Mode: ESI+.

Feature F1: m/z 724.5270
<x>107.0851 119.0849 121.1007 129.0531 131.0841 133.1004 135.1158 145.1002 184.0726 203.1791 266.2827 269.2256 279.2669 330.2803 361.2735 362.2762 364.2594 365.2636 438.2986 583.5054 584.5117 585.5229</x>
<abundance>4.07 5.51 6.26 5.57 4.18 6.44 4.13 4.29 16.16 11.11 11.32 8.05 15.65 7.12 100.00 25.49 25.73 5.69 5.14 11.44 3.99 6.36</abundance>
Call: Fragments: 364.2594 C18H39NO4P+, 361.2735 C23H37O3+. The ion is C41H75NO7P+. Eluted at 13.5 min.

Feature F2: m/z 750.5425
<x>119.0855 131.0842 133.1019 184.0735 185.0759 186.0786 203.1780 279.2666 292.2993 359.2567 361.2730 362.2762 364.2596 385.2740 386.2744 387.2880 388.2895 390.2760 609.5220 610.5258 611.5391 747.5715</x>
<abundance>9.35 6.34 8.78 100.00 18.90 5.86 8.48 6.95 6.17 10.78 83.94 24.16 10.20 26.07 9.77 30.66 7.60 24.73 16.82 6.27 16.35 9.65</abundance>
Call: Assigned ions: 611.5391 C41H71O3+, 387.2880 C25H39O3+, 385.2740 C25H37O3+, 364.2596 C18H39NO4P+, 361.2730 C23H37O3+, 359.2567 C23H35O3+. The ion is C43H77NO7P+. Eluted at 13.5 min.

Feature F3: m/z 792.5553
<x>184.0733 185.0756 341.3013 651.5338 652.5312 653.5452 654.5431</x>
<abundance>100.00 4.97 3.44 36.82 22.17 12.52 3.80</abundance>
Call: Peaks explained: 653.5452 C43H73O4+, 652.5312 C42H70NO4+. The ion is C45H79NO8P+. Likely class: Glycerophospholipids. Eluted at 13.7 min.

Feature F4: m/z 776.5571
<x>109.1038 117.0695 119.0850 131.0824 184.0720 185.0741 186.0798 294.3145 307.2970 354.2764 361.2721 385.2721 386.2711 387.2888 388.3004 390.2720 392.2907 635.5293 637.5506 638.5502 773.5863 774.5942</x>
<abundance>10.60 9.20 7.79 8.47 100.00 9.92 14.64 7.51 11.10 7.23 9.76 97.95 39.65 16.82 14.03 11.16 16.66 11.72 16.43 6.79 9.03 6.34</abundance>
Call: Assigned ions: 637.5506 C43H73O3+, 392.2907 C20H43NO4P+, 387.2888 C25H39O3+. The ion is C45H79NO7P+. Eluted at 13.7 min.

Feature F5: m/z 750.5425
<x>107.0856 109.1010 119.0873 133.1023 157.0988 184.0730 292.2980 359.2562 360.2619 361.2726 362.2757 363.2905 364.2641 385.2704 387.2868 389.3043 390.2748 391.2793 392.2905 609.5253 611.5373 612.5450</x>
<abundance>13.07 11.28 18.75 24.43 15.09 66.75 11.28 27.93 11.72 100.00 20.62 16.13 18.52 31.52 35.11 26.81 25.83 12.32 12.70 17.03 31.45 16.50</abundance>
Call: Fragment formulas: 611.5373 C41H71O3+, 387.2868 C25H39O3+, 361.2726 C23H37O3+. The ion is C43H77NO7P+. Likely class: Glycerophospholipids. Eluted at 13.7 min.

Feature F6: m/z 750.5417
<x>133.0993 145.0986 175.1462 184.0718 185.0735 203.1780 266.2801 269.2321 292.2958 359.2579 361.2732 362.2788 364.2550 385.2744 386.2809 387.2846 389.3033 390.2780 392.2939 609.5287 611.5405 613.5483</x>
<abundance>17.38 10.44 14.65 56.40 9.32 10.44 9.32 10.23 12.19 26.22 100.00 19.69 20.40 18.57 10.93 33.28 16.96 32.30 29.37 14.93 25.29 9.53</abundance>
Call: Main product ions: 611.5405 C41H71O3+, 385.2744 C25H37O3+, 361.2732 C23H37O3+, 359.2579 C23H35O3+. The ion is C43H77NO7P+. Likely class: Glycerophospholipids. Eluted at 13.8 min.

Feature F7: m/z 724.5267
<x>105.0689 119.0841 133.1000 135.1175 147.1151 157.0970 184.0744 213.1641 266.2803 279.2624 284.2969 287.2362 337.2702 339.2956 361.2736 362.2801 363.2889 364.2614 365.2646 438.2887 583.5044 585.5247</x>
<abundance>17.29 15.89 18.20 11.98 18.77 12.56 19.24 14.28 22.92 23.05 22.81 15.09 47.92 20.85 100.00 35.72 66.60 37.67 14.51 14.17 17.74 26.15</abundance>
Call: Peaks explained: 585.5247 C39H69O3+, 363.2889 C23H39O3+, 362.2801 C19H41NO3P+, 361.2736 C23H37O3+. The ion is C41H75NO7P+. Eluted at 13.8 min.

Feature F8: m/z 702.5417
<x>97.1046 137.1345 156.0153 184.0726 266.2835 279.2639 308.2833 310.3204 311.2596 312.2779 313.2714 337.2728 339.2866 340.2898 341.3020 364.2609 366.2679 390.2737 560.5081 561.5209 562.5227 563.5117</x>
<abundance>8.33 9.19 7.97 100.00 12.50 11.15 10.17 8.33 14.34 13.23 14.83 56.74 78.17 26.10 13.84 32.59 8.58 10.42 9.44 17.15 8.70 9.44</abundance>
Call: Fragment formulas: 561.5209 C37H69O3+, 339.2866 C21H39O3+, 337.2728 C21H37O3+, 313.2714 C19H37O3+. The ion is C39H77NO7P+. Likely class: Glycerophospholipids. Eluted at 13.8 min.

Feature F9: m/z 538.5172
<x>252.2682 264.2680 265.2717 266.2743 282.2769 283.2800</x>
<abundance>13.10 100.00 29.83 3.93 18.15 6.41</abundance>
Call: Fragment formulas: 282.2769 C18H36NO+, 264.2680 C18H34N+, 252.2682 C17H34N+. ceramide; Cer 18:1;O2/16:0; C34H67NO3; [M+H]+. Eluted at 13.8 min.

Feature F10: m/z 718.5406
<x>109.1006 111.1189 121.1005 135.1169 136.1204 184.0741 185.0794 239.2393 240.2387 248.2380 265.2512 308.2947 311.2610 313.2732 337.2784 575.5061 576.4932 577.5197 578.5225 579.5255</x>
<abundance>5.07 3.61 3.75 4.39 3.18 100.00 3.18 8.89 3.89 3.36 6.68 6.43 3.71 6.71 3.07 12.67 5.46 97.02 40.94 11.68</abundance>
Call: Peaks explained: 577.5197 C37H69O4+, 313.2732 C19H37O3+, 265.2512 C18H33O+. The ion is C39H77NO8P+. Eluted at 13.9 min.

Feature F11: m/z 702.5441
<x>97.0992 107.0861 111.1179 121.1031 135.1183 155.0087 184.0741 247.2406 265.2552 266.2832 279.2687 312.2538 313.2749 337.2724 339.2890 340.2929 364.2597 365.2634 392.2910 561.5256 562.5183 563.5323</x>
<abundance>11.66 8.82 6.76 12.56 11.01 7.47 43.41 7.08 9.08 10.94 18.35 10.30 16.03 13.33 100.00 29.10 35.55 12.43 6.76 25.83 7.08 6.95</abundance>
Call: The ion is C39H77NO7P+. Eluted at 13.9 min.

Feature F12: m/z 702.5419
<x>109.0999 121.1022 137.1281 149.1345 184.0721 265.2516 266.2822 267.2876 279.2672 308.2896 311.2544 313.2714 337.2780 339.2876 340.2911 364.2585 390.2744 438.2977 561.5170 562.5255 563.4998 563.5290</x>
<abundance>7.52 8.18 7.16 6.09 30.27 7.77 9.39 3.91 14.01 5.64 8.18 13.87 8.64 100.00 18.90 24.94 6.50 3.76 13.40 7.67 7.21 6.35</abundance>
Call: Assigned ions: 364.2585 C18H39NO4P+, 339.2876 C21H39O3+. The ion is C39H77NO7P+. Eluted at 13.9 min.

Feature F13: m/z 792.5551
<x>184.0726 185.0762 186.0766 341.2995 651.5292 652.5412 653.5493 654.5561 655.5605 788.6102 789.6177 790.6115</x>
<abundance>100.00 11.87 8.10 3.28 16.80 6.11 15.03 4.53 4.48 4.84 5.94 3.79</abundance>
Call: The ion is C45H79NO8P+. Eluted at 13.9 min.

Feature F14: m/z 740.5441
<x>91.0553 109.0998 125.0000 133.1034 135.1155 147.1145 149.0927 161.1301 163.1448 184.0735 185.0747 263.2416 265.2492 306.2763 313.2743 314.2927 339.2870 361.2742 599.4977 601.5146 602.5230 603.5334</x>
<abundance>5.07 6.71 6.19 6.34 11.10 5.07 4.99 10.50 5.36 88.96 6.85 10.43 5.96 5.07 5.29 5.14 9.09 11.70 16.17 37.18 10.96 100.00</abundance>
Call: Not annotated. Eluted at 13.9 min.

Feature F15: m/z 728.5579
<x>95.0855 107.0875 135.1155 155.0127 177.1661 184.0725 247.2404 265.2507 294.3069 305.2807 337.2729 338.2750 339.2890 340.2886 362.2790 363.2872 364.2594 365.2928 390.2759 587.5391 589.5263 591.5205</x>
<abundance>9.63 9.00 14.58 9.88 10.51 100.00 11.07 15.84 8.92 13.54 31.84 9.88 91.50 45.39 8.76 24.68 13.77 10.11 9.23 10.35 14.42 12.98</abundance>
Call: Main product ions: 363.2872 C23H39O3+, 339.2890 C21H39O3+, 337.2729 C21H37O3+. The ion is C41H79NO7P+. Eluted at 14.0 min.

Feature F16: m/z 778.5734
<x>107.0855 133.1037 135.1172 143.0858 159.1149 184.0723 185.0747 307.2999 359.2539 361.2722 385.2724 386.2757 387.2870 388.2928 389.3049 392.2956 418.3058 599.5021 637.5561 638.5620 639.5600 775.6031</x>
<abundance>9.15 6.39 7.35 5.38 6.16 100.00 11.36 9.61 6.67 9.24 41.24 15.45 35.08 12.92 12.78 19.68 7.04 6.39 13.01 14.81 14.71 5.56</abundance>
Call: Fragments: 638.5620 C39H77NO3P+, 392.2956 C27H38NO+, 387.2870 C25H39O3+. The ion is C45H81NO7P+. Eluted at 14.0 min.

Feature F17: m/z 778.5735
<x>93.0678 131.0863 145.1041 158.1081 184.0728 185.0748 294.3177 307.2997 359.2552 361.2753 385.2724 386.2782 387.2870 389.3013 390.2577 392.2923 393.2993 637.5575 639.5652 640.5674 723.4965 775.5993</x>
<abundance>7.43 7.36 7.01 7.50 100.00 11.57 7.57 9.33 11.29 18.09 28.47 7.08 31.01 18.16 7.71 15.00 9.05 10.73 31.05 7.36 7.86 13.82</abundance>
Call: Main product ions: 637.5575 C43H73O3+, 387.2870 C25H39O3+, 359.2552 C23H35O3+, 307.2997 C21H39O+. The ion is C45H81NO7P+. Eluted at 14.2 min.

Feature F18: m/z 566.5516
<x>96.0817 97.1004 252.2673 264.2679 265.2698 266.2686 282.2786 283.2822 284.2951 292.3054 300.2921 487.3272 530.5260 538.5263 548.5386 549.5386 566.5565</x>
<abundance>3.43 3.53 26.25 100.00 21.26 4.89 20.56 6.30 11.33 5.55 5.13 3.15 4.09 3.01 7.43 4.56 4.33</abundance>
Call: Fragments: 548.5386 C36H70NO2+, 530.5260 C36H68NO+, 284.2951 C18H38NO+, 282.2786 C18H36NO+, 264.2679 C18H34N+, 252.2673 C17H34N+. Head-group and chain ions give ceramide: Cer 18:1;O2/18:0, C36H71NO3, [M+H]+. Eluted at 14.2 min.

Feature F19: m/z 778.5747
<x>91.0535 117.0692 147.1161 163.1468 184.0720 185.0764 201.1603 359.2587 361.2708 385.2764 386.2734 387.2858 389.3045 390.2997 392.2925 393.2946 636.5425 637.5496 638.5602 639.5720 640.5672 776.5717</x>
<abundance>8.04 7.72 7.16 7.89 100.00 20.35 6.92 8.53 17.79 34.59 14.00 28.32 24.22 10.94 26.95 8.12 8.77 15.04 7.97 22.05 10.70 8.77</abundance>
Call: Assigned ions: 639.5720 C43H75O3+, 389.3045 C25H41O3+, 361.2708 C23H37O3+. The ion is C45H81NO7P+. Likely class: Glycerophospholipids. Eluted at 14.2 min.

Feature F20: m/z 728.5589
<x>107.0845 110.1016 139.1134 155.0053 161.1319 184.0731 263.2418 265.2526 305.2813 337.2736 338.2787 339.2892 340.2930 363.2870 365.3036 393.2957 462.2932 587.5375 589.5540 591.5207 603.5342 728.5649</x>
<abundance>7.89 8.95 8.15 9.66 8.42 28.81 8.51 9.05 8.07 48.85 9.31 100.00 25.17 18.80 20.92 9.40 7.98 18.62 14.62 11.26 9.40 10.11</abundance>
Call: Fragments: 365.3036 C23H41O3+, 339.2892 C21H39O3+, 337.2736 C21H37O3+. The ion is C41H79NO7P+. Likely class: Glycerophospholipids. Eluted at 14.3 min.

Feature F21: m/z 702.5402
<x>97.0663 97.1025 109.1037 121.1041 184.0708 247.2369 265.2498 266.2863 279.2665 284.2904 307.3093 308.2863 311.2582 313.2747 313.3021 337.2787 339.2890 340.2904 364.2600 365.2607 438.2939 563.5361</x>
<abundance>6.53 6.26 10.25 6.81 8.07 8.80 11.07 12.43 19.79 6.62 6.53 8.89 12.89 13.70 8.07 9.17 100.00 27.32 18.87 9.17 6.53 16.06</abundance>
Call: Assigned ions: 563.5361 C37H71O3+, 364.2600 C18H39NO4P+, 339.2890 C21H39O3+, 279.2665 C19H35O+. The ion is C39H77NO7P+. Likely class: Glycerophospholipids. Eluted at 14.5 min.

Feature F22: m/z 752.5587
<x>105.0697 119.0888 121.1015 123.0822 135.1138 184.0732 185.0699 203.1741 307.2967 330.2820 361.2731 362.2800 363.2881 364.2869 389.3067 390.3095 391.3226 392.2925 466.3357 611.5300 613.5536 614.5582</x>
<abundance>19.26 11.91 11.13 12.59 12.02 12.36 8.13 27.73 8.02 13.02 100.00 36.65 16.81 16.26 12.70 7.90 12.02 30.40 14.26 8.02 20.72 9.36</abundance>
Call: The ion is C43H79NO7P+. Eluted at 14.5 min.

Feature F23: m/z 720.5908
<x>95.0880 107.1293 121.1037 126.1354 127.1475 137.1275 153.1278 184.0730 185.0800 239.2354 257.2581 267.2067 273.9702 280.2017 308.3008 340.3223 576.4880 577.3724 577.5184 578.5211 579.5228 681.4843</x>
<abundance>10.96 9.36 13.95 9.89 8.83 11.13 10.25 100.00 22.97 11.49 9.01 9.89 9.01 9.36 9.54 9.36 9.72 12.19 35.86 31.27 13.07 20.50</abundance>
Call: Peaks explained: 577.5184 C37H69O4+, 239.2354 C16H31O+, 185.0800 C9H13O4+, 153.1278 C10H17O+. ether phosphatidylcholine; PC O-32:0; C40H82NO7P; [M+H]+. Sum composition; the individual chains are not resolved. Eluted at 14.5 min.

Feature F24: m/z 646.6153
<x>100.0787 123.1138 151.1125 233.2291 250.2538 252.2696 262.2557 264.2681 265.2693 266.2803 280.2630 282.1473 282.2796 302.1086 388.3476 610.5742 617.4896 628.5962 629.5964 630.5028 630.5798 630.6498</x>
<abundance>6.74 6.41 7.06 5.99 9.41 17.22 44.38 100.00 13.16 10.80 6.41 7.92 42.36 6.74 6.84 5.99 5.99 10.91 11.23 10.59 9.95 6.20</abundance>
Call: Main product ions: 282.2796 C18H36NO+, 264.2681 C18H34N+, 252.2696 C17H34N+. Lipid: Cer 18:1;O2/24:2 (C42H79NO3, [M+H]+). Eluted at 14.6 min.

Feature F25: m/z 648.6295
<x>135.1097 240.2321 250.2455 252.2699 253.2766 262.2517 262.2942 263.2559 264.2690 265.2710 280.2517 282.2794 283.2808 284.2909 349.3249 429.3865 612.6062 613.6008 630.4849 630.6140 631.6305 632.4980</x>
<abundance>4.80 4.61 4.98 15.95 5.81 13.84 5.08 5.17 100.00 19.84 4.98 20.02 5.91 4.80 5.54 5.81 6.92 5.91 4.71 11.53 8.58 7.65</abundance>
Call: Peaks explained: 630.6140 C42H80NO2+, 282.2794 C18H36NO+, 264.2690 C18H34N+, 262.2517 C18H32N+. [M+H]+ of Cer 18:1;O2/24:1, C42H81NO3 (rule-based lipid annotation). Double-bond positions are not determined. Eluted at 14.9 min.

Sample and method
Organism: Mus musculus
Mass spectrometer: maXis
Study design: Control mouse dataset with aqueous (A) and organic (B) extraction fractions of numbered samples, plus chow, stool, control and QC samples. Runs are triplicate injections of each sample.
Preparation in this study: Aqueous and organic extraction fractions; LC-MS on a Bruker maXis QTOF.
This injection: extract: aqueous
Dataset: Mouse dataset
